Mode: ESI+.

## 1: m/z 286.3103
high (> 25 %) | 56.050 [C3H6N+] 57.070 [C4H9+] 60.045 [C2H6NO+] 69.070 [C5H9+] 95.086 [C7H11+] 55.055 [C4H7+] 81.070 [C6H9+] 86.060 67.054 [C5H7+] 83.085 [C6H11+] 71.086 [C5H11+] 109.101 [C8H13+] 93.070 256.263 [C16H34NO+ (C2H6 lost)]
mid (5–25 %) | 58.066 [C3H8N+] 70.065 [C4H8N+] 79.054 72.044
What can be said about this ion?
Ion formula C18H40NO+; adduct and structure open. RT = 252 s

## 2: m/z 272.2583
high (> 25 %) | 55.055 [C4H7+] 69.070 [C5H9+] 57.070 [C4H9+] 254.284 58.065 [C3H8N+] 83.086 [C6H11+]
mid (5–25 %) | 71.086 [C5H11+] 97.101 [C7H13+] 81.070 [C6H9+] 60.045 [C2H6NO+] 85.101 [C6H13+] 67.054 [C5H7+]
low (≤ 5 %) | 59.050 [C3H7O+] 95.085 [C7H11+] 53.003
Identity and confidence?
Ion formula C16H34NO2+; adduct and structure open. RT = 253 s

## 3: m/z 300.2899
high (> 25 %) | 56.050 [C3H6N+] 89.060 67.054 [C5H7+]
mid (5–25 %) | 57.070 [C4H9+] 69.070 [C5H9+] 81.070 [C6H9+] 95.086 [C7H11+] 58.065 [C3H8N+] 256.263 [C16H34NO+ (C2H4O lost)] 55.055 [C4H7+] 70.065 [C4H8N+] 60.045 [C2H6NO+] 83.086 [C6H11+] 100.076 [C5H10NO+] 71.086 [C5H11+] 74.060 [C3H8NO+] 79.054 [C6H7+] 93.070 [C7H9+]
What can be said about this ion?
Ion formula C18H38NO2+; adduct and structure open. RT = 256 s

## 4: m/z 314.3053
high (> 25 %) | 56.050 [C3H6N+] 57.070 [C4H9+] 95.086 [C7H11+]
mid (5–25 %) | 270.279 [C17H36NO+ (C2H4O lost)] 81.070 [C6H9+] 69.070 [C5H9+] 67.054 [C5H7+] 70.065 [C4H8N+] 71.086 [C5H11+] 55.055 [C4H7+] 58.065 [C3H8N+] 83.086 [C6H11+] 74.060 [C3H8NO+] 109.101 [C8H13+] 97.065 [C6H9O+] 97.101 [C7H13+] 85.101 [C6H13+] 93.070 [C7H9+]
What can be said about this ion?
Ion formula C19H40NO2+; adduct and structure open. RT = 271 s

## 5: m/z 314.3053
high (> 25 %) | 58.065 [C3H8N+] 296.331 69.070 [C5H9+] 57.070 [C4H9+] 55.055 [C4H7+]
mid (5–25 %) | 85.101 [C6H13+] 81.070 [C6H9+] 83.086 [C6H11+] 71.086 [C5H11+] 91.969 192.850 71.881 70.073
Best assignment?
Ion formula C19H40NO2+; adduct and structure open. RT = 309 s

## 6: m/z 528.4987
high (> 25 %) | 510.488 [C32H64NO3+ (H2O lost)] 60.045 [C2H6NO+] 256.263 [C16H34NO+] 492.478 [C32H62NO2+ (2 H2O lost)] 242.247 [C15H32NO+] 81.070 [C6H9+]
mid (5–25 %) | 238.252 [C16H32N+] 95.086 [C7H11+] 83.086 [C6H11+] 89.060 224.237 [C15H30N+] 57.070 [C4H9+] 69.070 [C5H9+] 252.269 [C17H34N+] 67.054 [C5H7+] 109.101 [C8H13+] 270.279 [C17H36NO+] 298.274 [C18H36NO2+]
Identity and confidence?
Ion C32H66NO4+, likely [M+H]+ of C32H65NO4; structure open. Likely class: Sphingolipids. RT = 461 s

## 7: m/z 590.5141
high (> 25 %) | 572.503 [C37H66NO3+ (H2O lost)] 59.061 304.263 [C20H34NO+] 554.493 [C37H64NO2+ (2 H2O lost)] 60.045 [C2H6NO+]
mid (5–25 %) | 286.252 [C20H32N+] 318.925 346.274 [C22H36NO2+] 498.448 268.263 [C17H34NO+] 64.978 531.155 111.076 64.058 65.094 60.037
Annotation?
Ion formula C37H68NO4+; adduct and structure open. RT = 464 s

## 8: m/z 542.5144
high (> 25 %) | 524.504 [C33H66NO3+ (H2O lost)] 270.279 [C17H36NO+] 60.045 [C2H6NO+] 506.493 [C33H64NO2+ (2 H2O lost)]
mid (5–25 %) | 252.268 [C17H34N+] 81.070 [C6H9+] 83.085 [C6H11+] 256.263 [C16H34NO+] 95.085 [C7H11+] 109.101 [C8H13+] 254.248 [C16H32NO+] 97.101 [C7H13+] 238.253 [C16H32N+] 69.070 [C5H9+] 312.289 [C19H38NO2+] 67.054 [C5H7+] 288.290 [C17H38NO2+] 123.117 [C9H15+]
What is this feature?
Ion C33H68NO4+, likely [M+H]+ of C33H67NO4; structure open. Likely class: Sphingolipids. RT = 484 s

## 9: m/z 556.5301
high (> 25 %) | 538.519 [C34H68NO3+ (H2O lost)] 270.279 [C17H36NO+] 252.268 [C17H34N+] 520.509 [C34H66NO2+ (2 H2O lost)] 60.045 [C2H6NO+]
mid (5–25 %) | 268.263 [C17H34NO+] 95.085 [C7H11+] 81.070 [C6H9+] 312.289 [C19H38NO2+] 83.085 [C6H11+] 109.101 [C8H13+] 288.289 [C17H38NO2+] 97.101 [C7H13+] 69.070 [C5H9+] 123.117 [C9H15+] 67.054 [C5H7+] 240.268 [C16H34N+] 251.237 [C17H31O+]
What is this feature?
Ion C34H70NO4+, likely [M+H]+ of C34H69NO4; structure open. Likely class: Sphingolipids. RT = 489 s

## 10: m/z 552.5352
high (> 25 %) | 552.535 [C35H70NO3+ (precursor)] 326.305 [C20H40NO2+]
mid (5–25 %) | 534.523 [C35H68NO2+ (H2O lost)] 308.294 [C20H38NO+] 95.085 [C7H11+] 81.070 [C6H9+] 60.045 [C2H6NO+] 97.101 [C7H13+] 67.054 [C5H7+] 84.044 [C4H6NO+] 109.101 [C8H13+] 340.321 [C21H42NO2+]
low (≤ 5 %) | 284.294 [C18H38NO+] 71.085 [C5H11+] 266.284 [C18H36N+] 89.060 83.085 [C6H11+] 56.050 [C3H6N+]
Which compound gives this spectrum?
Ion formula C35H70NO3+; adduct and structure open. RT = 501 s

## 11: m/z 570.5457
high (> 25 %) | 552.535 [C35H70NO3+ (H2O lost)] 284.295 [C18H38NO+] 534.524 [C35H68NO2+ (2 H2O lost)] 266.284 [C18H36N+] 60.045 [C2H6NO+]
mid (5–25 %) | 268.263 [C17H34NO+] 81.070 [C6H9+] 95.085 [C7H11+] 326.305 [C20H40NO2+] 302.305 [C18H40NO2+] 97.101 [C7H13+] 109.101 [C8H13+] 83.085 [C6H11+] 67.054 [C5H7+] 69.070 [C5H9+] 123.117 [C9H15+]
low (≤ 5 %) | 233.226 [C17H29+] 254.284 [C17H36N+]
What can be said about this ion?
Ion C35H72NO4+, likely [M+H]+ of C35H71NO4; structure open. RT = 504 s

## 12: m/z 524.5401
high (> 25 %) | 57.070 [C4H9+] 71.086 [C5H11+] 95.085 [C7H11+] 81.070 [C6H9+] 69.070 [C5H9+] 83.085 [C6H11+] 109.101 [C8H13+] 85.101 [C6H13+] 97.101 [C7H13+] 123.117 [C9H15+] 67.054 [C5H7+]
mid (5–25 %) | 111.117 [C8H15+] 96.089 58.074 82.073 72.089 55.055 [C4H7+] 110.104
Which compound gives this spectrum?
Ion formula C34H70NO2+; adduct and structure open. RT = 505 s

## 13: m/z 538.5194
high (> 25 %) | 57.070 [C4H9+] 71.086 [C5H11+] 95.085 [C7H11+] 81.070 [C6H9+] 85.101 [C6H13+] 83.085 [C6H11+] 69.070 [C5H9+] 109.101 [C8H13+] 97.101 [C7H13+] 67.054 [C5H7+]
mid (5–25 %) | 123.117 [C9H15+] 96.089 111.117 [C8H15+] 72.089 110.104 58.074 82.073 55.055 [C4H7+]
Best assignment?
Ion formula C34H68NO3+; adduct and structure open. RT = 518 s

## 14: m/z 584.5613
high (> 25 %) | 566.550 [C36H72NO3+ (H2O lost)] 298.310 [C19H40NO+] 548.540 [C36H70NO2+ (2 H2O lost)] 280.299 [C19H38N+]
mid (5–25 %) | 60.045 [C2H6NO+] 268.263 [C17H34NO+] 95.085 [C7H11+] 316.321 [C19H42NO2+] 340.321 [C21H42NO2+] 81.070 [C6H9+] 97.101 [C7H13+] 109.101 [C8H13+] 83.085 [C6H11+]
low (≤ 5 %) | 69.070 [C5H9+] 111.117 67.054 251.236 268.299
What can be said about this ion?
Ion C36H74NO4+, likely [M+H]+ of C36H73NO4; structure open. Likely class: Sphingolipids. RT = 521 s

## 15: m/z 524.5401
high (> 25 %) | 57.070 [C4H9+] 95.085 [C7H11+] 81.070 [C6H9+] 71.086 [C5H11+] 69.070 [C5H9+] 83.085 [C6H11+] 109.101 [C8H13+] 85.101 [C6H13+] 97.101 [C7H13+] 123.117 [C9H15+] 67.054 [C5H7+] 111.117 [C8H15+] 96.089
mid (5–25 %) | 82.073 137.132 [C10H17+] 58.074 55.055 [C4H7+] 70.073
Which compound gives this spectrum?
Ion formula C34H70NO2+; adduct and structure open. RT = 534 s

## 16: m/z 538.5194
high (> 25 %) | 57.070 [C4H9+] 71.086 [C5H11+] 95.086 [C7H11+] 81.070 [C6H9+] 85.101 [C6H13+] 109.101 [C8H13+] 69.070 [C5H9+] 83.085 [C6H11+] 97.101 [C7H13+] 123.117 [C9H15+] 67.054 [C5H7+]
mid (5–25 %) | 96.089 111.117 [C8H15+] 72.089 82.073 282.279 [C18H36NO+] 86.104 70.073
Best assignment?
Ion formula C34H68NO3+; adduct and structure open. RT = 552 s

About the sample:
Species named by the depositors: Bacteroidetes
MS platform: Q Exactive
Preparation in this study: Q Exactive LC-MS/MS of sphingolipid standards and a Bacteroides extract at stepped collision energies of 10 to 50.
Run details: genotype: wild type; method: MS/MS collision energy 30
Study: Analysis of sphingolipids produced by commensal Bacteroides
